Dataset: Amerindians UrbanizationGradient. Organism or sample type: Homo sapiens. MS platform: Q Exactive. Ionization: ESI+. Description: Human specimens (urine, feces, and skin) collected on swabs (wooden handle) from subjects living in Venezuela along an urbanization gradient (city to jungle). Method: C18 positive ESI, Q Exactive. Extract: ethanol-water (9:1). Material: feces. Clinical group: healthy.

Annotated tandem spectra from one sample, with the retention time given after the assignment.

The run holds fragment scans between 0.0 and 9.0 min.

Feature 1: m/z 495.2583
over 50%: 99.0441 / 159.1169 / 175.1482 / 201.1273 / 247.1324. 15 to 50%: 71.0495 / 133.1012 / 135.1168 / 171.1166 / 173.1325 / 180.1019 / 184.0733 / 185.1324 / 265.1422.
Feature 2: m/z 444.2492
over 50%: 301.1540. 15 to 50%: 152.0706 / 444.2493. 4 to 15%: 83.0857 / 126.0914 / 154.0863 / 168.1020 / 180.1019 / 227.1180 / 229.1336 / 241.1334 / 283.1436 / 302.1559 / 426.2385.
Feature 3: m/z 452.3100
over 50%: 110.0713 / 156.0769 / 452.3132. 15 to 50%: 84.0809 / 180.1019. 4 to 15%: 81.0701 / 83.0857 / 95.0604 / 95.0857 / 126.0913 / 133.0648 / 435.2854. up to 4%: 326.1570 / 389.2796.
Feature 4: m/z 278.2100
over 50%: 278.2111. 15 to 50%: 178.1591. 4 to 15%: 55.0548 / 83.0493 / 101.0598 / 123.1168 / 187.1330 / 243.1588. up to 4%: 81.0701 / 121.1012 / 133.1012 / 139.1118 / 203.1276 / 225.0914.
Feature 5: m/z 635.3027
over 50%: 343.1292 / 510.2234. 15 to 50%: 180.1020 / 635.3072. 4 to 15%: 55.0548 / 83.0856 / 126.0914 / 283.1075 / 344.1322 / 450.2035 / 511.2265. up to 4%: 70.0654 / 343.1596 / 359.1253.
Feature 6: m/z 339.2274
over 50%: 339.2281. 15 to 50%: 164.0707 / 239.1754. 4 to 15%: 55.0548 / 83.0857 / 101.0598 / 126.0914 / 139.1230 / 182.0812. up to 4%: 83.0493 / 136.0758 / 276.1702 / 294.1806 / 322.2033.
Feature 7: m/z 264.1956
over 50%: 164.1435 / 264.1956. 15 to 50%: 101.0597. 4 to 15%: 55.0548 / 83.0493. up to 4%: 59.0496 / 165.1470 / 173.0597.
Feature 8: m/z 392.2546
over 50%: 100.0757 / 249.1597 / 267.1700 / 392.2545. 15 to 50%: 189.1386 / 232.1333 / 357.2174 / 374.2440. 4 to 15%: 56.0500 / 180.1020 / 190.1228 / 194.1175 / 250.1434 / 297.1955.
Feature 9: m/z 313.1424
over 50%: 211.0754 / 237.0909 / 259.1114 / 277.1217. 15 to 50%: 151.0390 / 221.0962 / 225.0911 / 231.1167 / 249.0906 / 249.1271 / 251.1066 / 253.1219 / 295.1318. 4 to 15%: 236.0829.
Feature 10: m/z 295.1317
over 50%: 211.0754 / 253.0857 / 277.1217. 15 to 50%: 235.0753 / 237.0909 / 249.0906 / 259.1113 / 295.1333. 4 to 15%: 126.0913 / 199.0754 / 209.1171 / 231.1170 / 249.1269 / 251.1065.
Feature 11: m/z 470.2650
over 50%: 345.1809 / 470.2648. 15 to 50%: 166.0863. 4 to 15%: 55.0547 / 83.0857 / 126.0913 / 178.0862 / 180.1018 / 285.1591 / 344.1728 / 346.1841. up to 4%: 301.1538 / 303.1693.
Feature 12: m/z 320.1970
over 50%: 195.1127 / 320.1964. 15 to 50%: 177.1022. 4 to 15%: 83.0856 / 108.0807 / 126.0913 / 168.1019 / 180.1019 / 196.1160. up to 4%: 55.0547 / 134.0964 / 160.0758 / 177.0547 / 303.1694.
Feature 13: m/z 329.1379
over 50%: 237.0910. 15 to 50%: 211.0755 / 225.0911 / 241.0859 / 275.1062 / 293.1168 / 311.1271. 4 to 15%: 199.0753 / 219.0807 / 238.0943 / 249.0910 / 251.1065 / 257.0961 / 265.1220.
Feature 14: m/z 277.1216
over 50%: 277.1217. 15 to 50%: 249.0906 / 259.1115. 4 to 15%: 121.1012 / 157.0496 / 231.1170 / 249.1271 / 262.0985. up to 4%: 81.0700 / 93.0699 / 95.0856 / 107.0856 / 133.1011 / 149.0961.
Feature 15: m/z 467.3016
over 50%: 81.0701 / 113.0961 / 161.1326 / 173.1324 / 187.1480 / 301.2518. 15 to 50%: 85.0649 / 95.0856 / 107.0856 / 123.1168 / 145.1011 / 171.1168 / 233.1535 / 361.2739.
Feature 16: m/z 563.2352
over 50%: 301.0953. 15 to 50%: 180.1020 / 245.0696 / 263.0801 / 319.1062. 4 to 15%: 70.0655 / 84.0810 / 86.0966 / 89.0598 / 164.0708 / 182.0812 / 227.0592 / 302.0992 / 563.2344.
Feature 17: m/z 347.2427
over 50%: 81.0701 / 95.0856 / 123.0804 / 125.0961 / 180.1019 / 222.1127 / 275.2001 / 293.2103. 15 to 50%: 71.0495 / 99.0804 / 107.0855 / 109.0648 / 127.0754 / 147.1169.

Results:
1 (495.2583): The ion is C26H39O9+. Eluted at 3.1 min.
Possible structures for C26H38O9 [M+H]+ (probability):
  fumigatonoid A, COC(=O)C1C(=O)C(C)(O)C23OOCC45CCC(=O)OC(C)(C)C4CCC(C)C5(CC2(C)C1C)O3, p=0.10
  C=CC1(C)CC(=O)C2(O)C(C)(O1)C(OC(C)=O)C(OC(C)=O)C1C(C)(C)CCC(OC(C)=O)C12C, p=0.08
  not listed, p=0.82
Peak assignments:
  265.1422 = C15H21O4+
  247.1324 = C15H19O3+
  201.1273 = C14H17O+
  185.1324 = C14H17+
  184.0733 = C9H12O4+•
  175.1482 = C13H19+
  173.1325 = C13H17+
  171.1166 = C13H15+
  159.1169 = C12H15+
  99.0441 = C5H7O2+
  71.0495 = C4H7O+
2 (444.2492): Ion C24H34N3O5+, likely [M+H]+ of C24H33N3O5; structure open. Class: Tetrapyrroles and derivatives. Estimated probability 0.90. Eluted at 2.9 min.
Peak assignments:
  444.2493 = C24H34N3O5+ (precursor)
  426.2385 = C24H32N3O4+ (loss of H2O)
  301.1540 = C17H21N2O3+ (loss of C7H13NO2)
  283.1436 = C17H19N2O2+ (loss of C7H15NO3)
  241.1334 = C15H17N2O+
  229.1336 = C14H17N2O+
  227.1180 = C14H15N2O+
  180.1019 = C10H14NO2+
  168.1020 = C9H14NO2+
  154.0863 = C8H12NO2+
  152.0706 = C8H10NO2+
  126.0914 = C7H12NO+
  83.0857 = C6H11+
3 (452.3100): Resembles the [M+H-H2O]+ spectrum of His-CA (CC(CCC(=O)NC(Cc1c[nH]cn1)C(=O)O)C1CCC2C3C(O)CC4CC(O)CCC4(C)C3CC(O)C12C, m/z 528.3432); the precursor differs by -C6H4. (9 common, 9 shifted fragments) Ion formula C24H42N3O5+. The link is tentative. Eluted at 3.2 min.
Peak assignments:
  452.3132 = C24H42N3O5+ (precursor)
  156.0769 = C6H10N3O2+
  110.0713 = C5H8N3+
  95.0857 = C7H11+
  95.0604 = C5H7N2+
  83.0857 = C6H11+
  81.0701 = C6H9+
4 (278.2100): The ion is C17H28NO2+. Estimated probability 1.00. Eluted at 3.0 min.
Peak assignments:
  278.2111 = C17H28NO2+ (precursor)
  178.1591 = C12H20N+ (loss of C5H8O2)
  139.1118 = C9H15O+ (loss of C8H13NO)
  123.1168 = C9H15+ (loss of C8H13NO2)
  101.0598 = C5H9O2+ (loss of C12H19N)
  83.0493 = C5H7O+ (loss of C12H21NO)
  81.0701 = C6H9+ (loss of C11H19NO2)
  55.0548 = C4H7+
5 (635.3027): Ion C34H43N4O8+, likely [M+H]+ of C34H42N4O8; structure open. Class: Tetrapyrroles and derivatives. Eluted at 3.2 min.
Peak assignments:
  635.3072 = C34H43N4O8+ (precursor)
  510.2234 = C27H32N3O7+ (loss of C7H11NO)
  450.2035 = C25H28N3O5+ (loss of C9H15NO3)
  343.1292 = C18H19N2O5+
  283.1075 = C16H15N2O3+
  180.1020 = C10H14NO2+
  126.0914 = C7H12NO+
  83.0856 = C6H11+
  55.0548 = C4H7+
6 (339.2274): Tentative composition C18H31N2O4+. This ion alone may not settle the call. Estimated probability 0.55. Eluted at 3.0 min.
Peak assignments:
  339.2281 = C18H31N2O4+ (precursor)
  322.2033 = C18H28NO4+ (loss of NH3)
  239.1754 = C13H23N2O2+ (loss of C5H8O2)
  182.0812 = C9H12NO3+ (loss of C9H19NO)
  164.0707 = C9H10NO2+ (loss of C9H21NO2)
  139.1230 = C8H15N2+
  136.0758 = C8H10NO+
  126.0914 = C7H12NO+
  101.0598 = C5H9O2+
  83.0857 = C6H11+
  83.0493 = C5H7O+
  55.0548 = C4H7+
7 (264.1956): The ion is C16H26NO2+. Eluted at 2.7 min.
Peak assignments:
  264.1956 = C16H26NO2+ (precursor)
  164.1435 = C11H18N+ (loss of C5H8O2)
  101.0597 = C5H9O2+ (loss of C11H17N)
  83.0493 = C5H7O+ (loss of C11H19NO)
  55.0548 = C4H7+
8 (392.2546): Ion C21H34N3O4+, likely [M+H]+ of C21H33N3O4; structure open. Estimated probability 0.74. Eluted at 2.8 min.
Peak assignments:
  392.2545 = C21H34N3O4+ (precursor)
  374.2440 = C21H32N3O3+ (loss of H2O)
  357.2174 = C21H29N2O3+ (loss of H2O + NH3)
  297.1955 = C19H25N2O+ (loss of C2H9NO3)
  267.1700 = C14H23N2O3+ (loss of C7H11NO)
  250.1434 = C14H20NO3+ (loss of C7H14N2O)
  249.1597 = C14H21N2O2+ (loss of C7H13NO2)
  232.1333 = C14H18NO2+ (loss of C7H16N2O2)
  194.1175 = C11H16NO2+ (loss of C10H18N2O2)
  190.1228 = C12H16NO+
  189.1386 = C12H17N2+
  180.1020 = C10H14NO2+
  100.0757 = C5H10NO+
  56.0500 = C3H6N+
9 (313.1424): Ion C19H21O4+, likely [M+H]+ of C19H20O4; structure open. Estimated probability 0.74. Eluted at 2.6 min.
Peak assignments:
  295.1318 = C19H19O3+ (loss of H2O)
  277.1217 = C19H17O2+ (loss of 2 H2O)
  259.1114 = C19H15O+ (loss of 3 H2O)
  253.1219 = C17H17O2+ (loss of C2H4O2)
  251.1066 = C17H15O2+ (loss of C2H6O2)
  249.1271 = C18H17O+ (loss of CH2O2 + H2O)
  249.0906 = C17H13O2+ (loss of C2H8O2)
  237.0909 = C16H13O2+ (loss of C3H8O2)
  236.0829 = C16H12O2+•
  231.1167 = C18H15+ (loss of CH6O4)
  225.0911 = C15H13O2+ (loss of C4H8O2)
  221.0962 = C16H13O+ (loss of C3H8O3)
  211.0754 = C14H11O2+ (loss of C5H10O2)
  151.0390 = C8H7O3+ (loss of C11H14O)
10 (295.1317): Ion C19H19O3+, likely [M+H]+ of C19H18O3; structure open. Eluted at 2.6 min.
Possible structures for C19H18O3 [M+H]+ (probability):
  O=C1C=CCCc2ccc(O)c(c2)-c2cc(ccc2O)CC1, p=0.14
  O=C1C=CCCCc2ccc(O)c(c2)-c2cc(ccc2O)C1, p=0.07
  O=C1C=CCc2ccc(O)c(c2)-c2cc(ccc2O)CCC1, p=0.04
  not listed, p=0.75
Peak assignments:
  295.1333 = C19H19O3+ (precursor)
  277.1217 = C19H17O2+ (loss of H2O)
  259.1113 = C19H15O+ (loss of 2 H2O)
  253.0857 = C16H13O3+ (loss of C3H6)
  251.1065 = C17H15O2+ (loss of C2H4O)
  249.1269 = C18H17O+ (loss of CH2O2)
  249.0906 = C17H13O2+ (loss of C2H6O)
  237.0909 = C16H13O2+ (loss of C3H6O)
  235.0753 = C16H11O2+ (loss of C3H8O)
  231.1170 = C18H15+ (loss of CH2O2 + H2O)
  211.0754 = C14H11O2+ (loss of C5H8O)
  199.0754 = C13H11O2+ (loss of C6H8O)
11 (470.2650): The ion is C26H36N3O5+. May be an in-source fragment. Eluted at 3.1 min.
Peak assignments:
  470.2648 = C26H36N3O5+ (precursor)
  345.1809 = C19H25N2O4+ (loss of C7H11NO)
  285.1591 = C17H21N2O2+ (loss of C9H15NO3)
  180.1018 = C10H14NO2+
  178.0862 = C10H12NO2+
  166.0863 = C9H12NO2+
  126.0913 = C7H12NO+
  83.0857 = C6H11+
  55.0547 = C4H7+
12 (320.1970): Ion C17H26N3O3+; neutral C17H25N3O3, RDBE 7; structure open. Eluted at 2.5 min.
Peak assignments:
  320.1964 = C17H26N3O3+ (precursor)
  195.1127 = C10H15N2O2+ (loss of C7H11NO)
  180.1019 = C10H14NO2+ (loss of C7H12N2O)
  177.1022 = C10H13N2O+ (loss of C7H13NO2)
  168.1019 = C9H14NO2+ (loss of C8H12N2O)
  126.0913 = C7H12NO+ (loss of C10H14N2O2)
  108.0807 = C7H10N+
  83.0856 = C6H11+
13 (329.1379): The ion is C19H21O5+. Estimated probability 1.00. Eluted at 2.7 min.
Peak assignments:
  311.1271 = C19H19O4+ (loss of H2O)
  293.1168 = C19H17O3+ (loss of 2 H2O)
  275.1062 = C19H15O2+ (loss of 3 H2O)
  265.1220 = C18H17O2+ (loss of CH2O2 + H2O)
  257.0961 = C19H13O+ (loss of H8O4)
  251.1065 = C17H15O2+ (loss of C2H6O3)
  249.0910 = C17H13O2+ (loss of C2H8O3)
  241.0859 = C15H13O3+ (loss of C4H8O2)
  237.0910 = C16H13O2+ (loss of C3H8O3)
  225.0911 = C15H13O2+ (loss of C4H8O3)
  219.0807 = C16H11O+ (loss of C3H10O4)
  211.0755 = C14H11O2+ (loss of C5H10O3)
  199.0753 = C13H11O2+ (loss of C6H10O3)
14 (277.1216): The ion is C19H17O2+. Eluted at 3.4 min.
Peak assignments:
  277.1217 = C19H17O2+ (precursor)
  262.0985 = C18H14O2+•
  259.1115 = C19H15O+ (loss of H2O)
  249.1271 = C18H17O+ (loss of CO)
  249.0906 = C17H13O2+ (loss of C2H4)
  231.1170 = C18H15+ (loss of CH2O2)
  107.0856 = C8H11+ (loss of C11H6O2)
  95.0856 = C7H11+ (loss of C12H6O2)
  93.0699 = C7H9+ (loss of C12H8O2)
  81.0700 = C6H9+ (loss of C13H8O2)
15 (467.3016): The ion is C26H43O7+. Estimated probability 0.92. Eluted at 3.3 min.
Peak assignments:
  361.2739 = C23H37O3+ (loss of C3H6O4)
  301.2518 = C21H33O+ (loss of C5H10O6)
  233.1535 = C15H21O2+
  187.1480 = C14H19+
  173.1324 = C13H17+
  171.1168 = C13H15+
  161.1326 = C12H17+
  145.1011 = C11H13+
  123.1168 = C9H15+
  113.0961 = C7H13O+
  107.0856 = C8H11+
  95.0856 = C7H11+
  85.0649 = C5H9O+
  81.0701 = C6H9+
16 (563.2352): Ion C32H33F2N2O5+; neutral C32H32F2N2O5, RDBE 17; structure open. Eluted at 2.6 min.
Peak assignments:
  563.2344 = C32H33F2N2O5+ (precursor)
  263.0801 = C16H11N2O2+
  86.0966 = C5H12N+
  84.0810 = C5H10N+
  70.0655 = C4H8N+
17 (347.2427): Ion C18H35O6+, likely [M+H]+ of C18H34O6; structure open. Class: Fatty Acyls. Estimated probability 0.95. Eluted at 3.0 min.
Peak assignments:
  293.2103 = C18H29O3+ (loss of 3 H2O)
  275.2001 = C18H27O2+ (loss of H8O4)
  147.1169 = C11H15+
  127.0754 = C7H11O2+
  125.0961 = C8H13O+
  123.0804 = C8H11O+
  109.0648 = C7H9O+
  107.0855 = C8H11+
  99.0804 = C6H11O+
  95.0856 = C7H11+
  81.0701 = C6H9+
  71.0495 = C4H7O+
